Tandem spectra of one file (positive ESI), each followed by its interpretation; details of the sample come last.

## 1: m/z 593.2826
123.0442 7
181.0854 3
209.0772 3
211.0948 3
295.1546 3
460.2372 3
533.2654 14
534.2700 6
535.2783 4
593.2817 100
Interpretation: No confident match or formula. RT = 8.2 min

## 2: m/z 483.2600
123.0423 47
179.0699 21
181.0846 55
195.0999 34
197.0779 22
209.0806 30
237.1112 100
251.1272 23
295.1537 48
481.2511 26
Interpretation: No annotation. RT = 10.7 min

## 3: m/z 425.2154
123.0416 32 C5H8NaO2+
179.0684 34 C8H12NaO3+
181.0847 26
195.0988 50 C9H16NaO3+
235.1313 21
237.1102 100 C11H18NaO4+
238.1141 17
295.1523 41
423.1967 19
425.2110 26 C20H34NaO8+ precursor
Interpretation: Likely formula C20H34O8 ([M+Na]+, ion C20H34NaO8+). RT = 12.0 min

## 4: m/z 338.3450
69.0708 56 C5H9+
83.0859 100 C6H11+
95.0861 74 C7H11+
97.0658 54 C6H9O+
97.1019 98 C7H13+
107.0862 65 C8H11+
114.0920 57 C6H12NO+
121.1023 75 C9H13+
135.1178 88 C10H15+
149.1335 66 C11H17+
Interpretation: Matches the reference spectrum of FA 22:1 amide: C22H43NO, ion [M+H]+. RT = 9.1 min

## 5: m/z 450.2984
95.0612 4 C5H7N2+
110.0721 37 C5H8N3+
111.0744 3
112.0871 4 C5H10N3+
156.0777 28 C6H10N3O2+
157.0811 3
404.2927 36 C23H38N3O3+
405.2928 8
406.3073 6
450.2980 100 C24H40N3O5+ precursor
Interpretation: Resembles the [M+H]+ spectrum of FA 18:2 amide of histidine (m/z 418.3064); the precursor differs by +O2. (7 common, 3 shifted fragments) That gives C24H39N3O5 ([M+H]+). The link is tentative. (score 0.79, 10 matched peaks). RT = 4.2 min

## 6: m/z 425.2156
123.0414 44 C5H8NaO2+
137.0574 24 C6H10NaO2+
179.0688 53 C8H12NaO3+
181.0844 25 C8H14NaO3+
193.0846 27
195.0995 34 C9H16NaO3+
223.0924 21 C10H16NaO4+
237.1096 100 C11H18NaO4+
295.1555 30 C16H23O5+
425.2168 31 C20H34NaO8+ precursor
Interpretation: Likely formula C20H34O8 ([M+Na]+, ion C20H34NaO8+). RT = 12.0 min

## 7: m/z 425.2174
123.0420 37 C5H8NaO2+
179.0693 39
181.0834 22 C8H14NaO3+
193.0846 26
195.0997 24 C9H16NaO3+
197.0784 19 C8H14NaO4+
235.1312 26
237.1102 100 C11H18NaO4+
295.1532 29
425.2167 24 C20H34NaO8+ precursor
Interpretation: Likely formula C20H34O8 ([M+Na]+, ion C20H34NaO8+). RT = 10.9 min

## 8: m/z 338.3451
83.0865 98 C6H11+
95.0863 73 C7H11+
97.1021 100 C7H13+
100.0763 58 C5H10NO+
107.0864 58 C8H11+
114.0920 58 C6H12NO+
121.1023 69 C9H13+
135.1177 82 C10H15+
149.1337 55 C11H17+
338.3445 51 C22H44NO+ precursor
Interpretation: The ion is C22H44NO+. RT = 9.2 min

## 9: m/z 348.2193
83.0500 6 C5H7O+
101.0601 10 C5H9O2+
118.0660 12 C8H8N+
121.1021 5 C9H13+
125.0965 5 C8H13O+
202.1603 6 C14H20N+
230.1552 100 C15H20NO+
231.1583 18
248.1658 21 C15H22NO2+
348.2189 99 C20H30NO4+ precursor
Interpretation: The ion is C20H30NO4+. RT = 3.8 min

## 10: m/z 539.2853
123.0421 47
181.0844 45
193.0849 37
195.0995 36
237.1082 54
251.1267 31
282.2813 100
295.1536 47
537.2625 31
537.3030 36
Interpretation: No annotation. RT = 11.6 min

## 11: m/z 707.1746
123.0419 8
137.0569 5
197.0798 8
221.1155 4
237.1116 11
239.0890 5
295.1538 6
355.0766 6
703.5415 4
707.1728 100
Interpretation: No annotation. RT = 9.3 min

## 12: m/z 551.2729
123.0423 5
422.2576 4
463.2167 3 C24H25F2N8+
478.2414 19 C27H30F2N5O+
479.2400 7 C26H29F2N6O+
509.2588 5 C26H31F2N8O+
523.2758 8 C27H33F2N8O+
525.2496 4 C26H31F2N8O2+
536.2422 4
551.2739 100 C28H33F2N8O2+ precursor
Interpretation: Best formula C28H32F2N8O2 as [M+H]+; not identified further. RT = 7.7 min

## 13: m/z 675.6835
83.0867 5 C6H11+
97.1019 5 C7H13+
111.1176 6 C8H15+
135.1181 5 C10H15+
149.1330 7 C11H17+
303.3080 18
321.3179 32 C22H41O+
322.3196 6
338.3449 100 C22H44NO+
339.3481 27
Interpretation: The ion is C44H87N2O2+. Likely class: Fatty Acyls. RT = 9.1 min

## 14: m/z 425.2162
123.0413 68 C5H8NaO2+
137.0568 22 C6H10NaO2+
179.0671 47 C8H12NaO3+
193.0850 33
195.0967 28
209.0796 23
237.1103 100 C11H18NaO4+
295.1514 52 C14H24NaO5+
423.2309 21
425.2140 31 C20H34NaO8+ precursor
Interpretation: Likely formula C20H34O8 ([M+Na]+, ion C20H34NaO8+). RT = 11.4 min

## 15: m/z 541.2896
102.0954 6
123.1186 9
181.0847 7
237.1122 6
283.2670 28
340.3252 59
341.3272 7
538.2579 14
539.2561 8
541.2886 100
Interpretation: No annotation. RT = 7.5 min

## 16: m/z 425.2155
123.0414 65 C5H8NaO2+
177.0894 22 C9H14NaO2+
179.0686 41 C8H12NaO3+
181.0841 24 C8H14NaO3+
195.0995 42 C9H16NaO3+
235.1298 29 C12H20NaO3+
237.1095 100 C11H18NaO4+
238.1120 22
295.1525 32
425.2136 27 C20H34NaO8+ precursor
Interpretation: Likely formula C20H34O8 ([M+Na]+, ion C20H34NaO8+). RT = 11.5 min

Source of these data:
Sample origin: Ceratotherium simum simum
Acquired on: maXis
Preparation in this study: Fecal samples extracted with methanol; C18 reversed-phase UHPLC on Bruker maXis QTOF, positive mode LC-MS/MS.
Run details: material: feces; method: C18 UHPLC, Bruker maXis QTOF, positive mode; extract: methanol
Project: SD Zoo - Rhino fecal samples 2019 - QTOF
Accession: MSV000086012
